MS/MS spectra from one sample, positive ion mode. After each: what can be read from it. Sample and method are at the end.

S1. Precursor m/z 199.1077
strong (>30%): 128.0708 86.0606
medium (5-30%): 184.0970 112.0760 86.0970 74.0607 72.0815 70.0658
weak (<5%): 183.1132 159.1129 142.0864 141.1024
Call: Composition C9H15N2O3+; not identified further. Retention time: 4.3 min.

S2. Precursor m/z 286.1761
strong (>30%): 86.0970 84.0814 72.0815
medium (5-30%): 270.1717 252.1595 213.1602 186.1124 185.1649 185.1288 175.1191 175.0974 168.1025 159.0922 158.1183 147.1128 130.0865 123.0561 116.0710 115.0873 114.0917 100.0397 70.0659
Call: Ion C13H24N3O4+, likely [M+H]+ of C13H23N3O4; structure open. Retention time: 4.4 min.

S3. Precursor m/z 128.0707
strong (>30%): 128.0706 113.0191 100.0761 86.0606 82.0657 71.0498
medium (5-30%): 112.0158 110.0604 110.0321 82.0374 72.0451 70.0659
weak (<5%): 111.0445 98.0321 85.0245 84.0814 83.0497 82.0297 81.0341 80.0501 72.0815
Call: Composition C6H10NO2+; not identified further. Retention time: 4.4 min.

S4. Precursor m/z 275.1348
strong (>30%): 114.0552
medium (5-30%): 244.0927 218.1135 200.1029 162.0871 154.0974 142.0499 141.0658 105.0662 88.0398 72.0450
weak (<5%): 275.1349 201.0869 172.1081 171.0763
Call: Ion C10H19N4O5+, likely [M+H]+ of C10H18N4O5; structure open. Retention time: 4.5 min.

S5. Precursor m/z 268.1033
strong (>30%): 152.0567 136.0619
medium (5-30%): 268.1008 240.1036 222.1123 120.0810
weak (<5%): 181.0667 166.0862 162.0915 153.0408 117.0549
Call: Ion C10H14N5O4+, likely [M+H]+ of C10H13N5O4; structure open. Retention time: 4.5 min.

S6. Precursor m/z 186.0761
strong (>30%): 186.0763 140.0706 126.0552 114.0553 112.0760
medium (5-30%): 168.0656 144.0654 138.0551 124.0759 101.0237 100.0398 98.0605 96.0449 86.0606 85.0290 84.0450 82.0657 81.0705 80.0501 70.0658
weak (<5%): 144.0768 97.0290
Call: Composition C8H12NO4+; not identified further. Retention time: 4.5 min.

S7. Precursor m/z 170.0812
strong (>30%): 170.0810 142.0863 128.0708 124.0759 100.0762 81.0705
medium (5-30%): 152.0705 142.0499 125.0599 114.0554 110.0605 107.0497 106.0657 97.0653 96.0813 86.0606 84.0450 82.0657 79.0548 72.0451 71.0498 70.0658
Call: Composition C8H12NO3+; not identified further. Retention time: 4.6 min.

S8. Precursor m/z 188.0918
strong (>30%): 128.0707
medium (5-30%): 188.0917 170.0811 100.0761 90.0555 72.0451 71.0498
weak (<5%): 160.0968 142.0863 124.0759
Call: Composition C8H14NO4+; not identified further. Retention time: 4.6 min.

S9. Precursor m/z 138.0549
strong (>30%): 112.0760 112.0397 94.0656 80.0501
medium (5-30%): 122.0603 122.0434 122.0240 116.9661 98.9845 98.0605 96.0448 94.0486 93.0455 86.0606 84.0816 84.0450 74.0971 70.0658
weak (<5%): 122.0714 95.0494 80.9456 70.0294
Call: Composition C7H8NO2+; not identified further. Retention time: 4.8 min.

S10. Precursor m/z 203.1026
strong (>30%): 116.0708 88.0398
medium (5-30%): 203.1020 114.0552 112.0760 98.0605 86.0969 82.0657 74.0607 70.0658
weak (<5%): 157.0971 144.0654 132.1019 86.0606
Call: Composition C8H15N2O4+; not identified further. Retention time: 4.8 min.

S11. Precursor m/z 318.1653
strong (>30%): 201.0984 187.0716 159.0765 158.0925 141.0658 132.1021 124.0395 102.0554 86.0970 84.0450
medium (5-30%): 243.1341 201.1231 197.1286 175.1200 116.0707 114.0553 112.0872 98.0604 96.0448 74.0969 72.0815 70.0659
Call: Ion C13H24N3O6+, likely [M+H]+ of C13H23N3O6; structure open. Retention time: 4.9 min.
Candidates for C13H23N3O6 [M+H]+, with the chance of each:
9% Glu-Gly-Ile, CCC(C)C(NC(=O)CNC(=O)C(N)CCC(=O)O)C(=O)O
4% Glu-Gly-Leu, CC(C)CC(NC(=O)CNC(=O)C(N)CCC(=O)O)C(=O)O
4% Gly-Glu-Ile, CCC(C)C(NC(=O)C(CCC(=O)O)NC(=O)CN)C(=O)O
3% Gly-Glu-Leu, CC(C)CC(NC(=O)C(CCC(=O)O)NC(=O)CN)C(=O)O
80% none of these

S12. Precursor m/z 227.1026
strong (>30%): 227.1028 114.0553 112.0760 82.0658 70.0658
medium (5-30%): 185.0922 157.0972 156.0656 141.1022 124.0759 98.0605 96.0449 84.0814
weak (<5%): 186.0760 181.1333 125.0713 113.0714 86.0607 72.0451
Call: Composition C10H15N2O4+; not identified further. Class: Carboxylic acids and derivatives. Retention time: 4.9 min.

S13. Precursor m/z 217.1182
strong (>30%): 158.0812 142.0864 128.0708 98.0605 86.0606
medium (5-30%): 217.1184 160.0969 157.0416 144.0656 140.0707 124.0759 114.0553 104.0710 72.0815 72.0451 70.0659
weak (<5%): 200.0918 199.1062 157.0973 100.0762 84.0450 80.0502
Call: Ion C9H17N2O4+, likely [M+H]+ of C9H16N2O4; structure open. Retention time: 4.9 min.
Candidates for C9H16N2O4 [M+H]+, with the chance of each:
9% CC(=O)NCCCC(=O)NC(C)C(=O)O (in silico)
6% 4-(3-acetamidopropanoylamino)butanoic acid, CC(=O)NCCC(=O)NCCCC(=O)O (in silico)
85% none of these

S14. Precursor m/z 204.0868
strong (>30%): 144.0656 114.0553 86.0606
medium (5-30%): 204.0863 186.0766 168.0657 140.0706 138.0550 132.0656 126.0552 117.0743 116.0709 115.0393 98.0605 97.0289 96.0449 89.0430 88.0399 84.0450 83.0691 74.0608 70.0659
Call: Composition C8H14NO5+; not identified further. Retention time: 5.0 min.

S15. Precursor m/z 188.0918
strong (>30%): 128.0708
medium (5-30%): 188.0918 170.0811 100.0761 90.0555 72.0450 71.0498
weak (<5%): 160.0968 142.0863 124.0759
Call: Composition C8H14NO4+; not identified further. Retention time: 5.0 min.

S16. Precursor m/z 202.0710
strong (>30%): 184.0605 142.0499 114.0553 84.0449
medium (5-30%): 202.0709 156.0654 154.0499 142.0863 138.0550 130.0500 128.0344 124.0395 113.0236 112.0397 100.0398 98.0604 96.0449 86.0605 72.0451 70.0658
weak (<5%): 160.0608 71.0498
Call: Ion C8H12NO5+, likely [M+H]+ of C8H11NO5; structure open. Retention time: 5.0 min.

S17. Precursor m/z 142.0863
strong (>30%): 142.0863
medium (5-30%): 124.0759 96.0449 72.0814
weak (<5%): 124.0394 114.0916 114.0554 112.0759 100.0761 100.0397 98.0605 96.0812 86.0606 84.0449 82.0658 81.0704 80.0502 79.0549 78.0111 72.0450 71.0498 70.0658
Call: Composition C7H12NO2+; not identified further. Retention time: 5.0 min.

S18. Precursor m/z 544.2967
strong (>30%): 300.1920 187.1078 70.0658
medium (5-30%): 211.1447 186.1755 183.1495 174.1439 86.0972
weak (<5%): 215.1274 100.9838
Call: Ion C24H42N5O9+, likely [M+H]+ of C24H41N5O9; structure open. Retention time: 5.1 min.

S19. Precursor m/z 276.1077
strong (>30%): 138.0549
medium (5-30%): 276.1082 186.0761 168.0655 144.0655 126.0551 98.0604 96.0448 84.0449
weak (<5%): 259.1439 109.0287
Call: Composition C11H18NO7+; not identified further. Class: Organooxygen compounds. Retention time: 5.1 min.

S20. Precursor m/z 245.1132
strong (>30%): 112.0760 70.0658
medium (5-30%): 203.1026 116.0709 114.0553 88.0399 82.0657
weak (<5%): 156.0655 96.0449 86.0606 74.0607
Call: Ion C10H17N2O5+, likely [M+H]+ of C10H16N2O5; structure open. Class: Carboxylic acids and derivatives. Retention time: 5.2 min.
Candidates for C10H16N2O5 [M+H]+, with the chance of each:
9% CC(=O)N1CCCC1C(=O)NC(CO)C(=O)O (in silico)
3% Prolylglutamic acid, O=C(O)CCC(NC(=O)C1CCCN1)C(=O)O
88% none of these

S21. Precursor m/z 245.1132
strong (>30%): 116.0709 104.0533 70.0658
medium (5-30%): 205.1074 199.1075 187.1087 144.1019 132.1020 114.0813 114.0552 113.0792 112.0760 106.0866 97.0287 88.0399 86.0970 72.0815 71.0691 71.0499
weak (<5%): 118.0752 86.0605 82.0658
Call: Ion C10H17N2O5+, likely [M+H]+ of C10H16N2O5; structure open. Class: Carboxylic acids and derivatives. Retention time: 5.2 min.

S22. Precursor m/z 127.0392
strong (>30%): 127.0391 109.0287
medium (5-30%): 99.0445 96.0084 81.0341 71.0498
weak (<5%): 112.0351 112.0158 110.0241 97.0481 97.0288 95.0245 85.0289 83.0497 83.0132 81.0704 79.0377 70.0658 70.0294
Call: Composition C6H7O3+; not identified further. Retention time: 5.2 min.

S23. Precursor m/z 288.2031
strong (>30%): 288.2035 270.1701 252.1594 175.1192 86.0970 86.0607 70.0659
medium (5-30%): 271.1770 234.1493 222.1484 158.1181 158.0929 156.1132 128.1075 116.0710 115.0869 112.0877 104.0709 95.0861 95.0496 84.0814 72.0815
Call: Tentative composition C12H26N5O3+. Retention time: 5.2 min.

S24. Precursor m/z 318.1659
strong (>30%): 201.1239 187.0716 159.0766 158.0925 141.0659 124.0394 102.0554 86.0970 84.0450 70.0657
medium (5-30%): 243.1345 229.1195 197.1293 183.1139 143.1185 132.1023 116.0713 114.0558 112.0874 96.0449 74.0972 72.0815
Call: Ion C13H24N3O6+, likely [M+H]+ of C13H23N3O6; structure open. Retention time: 5.3 min.

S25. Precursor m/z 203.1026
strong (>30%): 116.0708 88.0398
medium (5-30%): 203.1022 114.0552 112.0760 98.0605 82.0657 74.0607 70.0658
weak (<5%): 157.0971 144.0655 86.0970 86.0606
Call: Composition C8H15N2O4+; not identified further. Retention time: 5.3 min.

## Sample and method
Sample origin: Streptomyces clavuligerus
MS platform: Q Exactive
Study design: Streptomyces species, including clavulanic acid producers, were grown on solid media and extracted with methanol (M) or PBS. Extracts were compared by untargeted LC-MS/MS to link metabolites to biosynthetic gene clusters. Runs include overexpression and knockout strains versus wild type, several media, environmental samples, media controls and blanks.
Genotype: nocE overexpression
Extract: methanol
Title: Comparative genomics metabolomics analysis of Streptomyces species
Tags: Clavulanic acid, Streptomyces, Microbial metabolomics
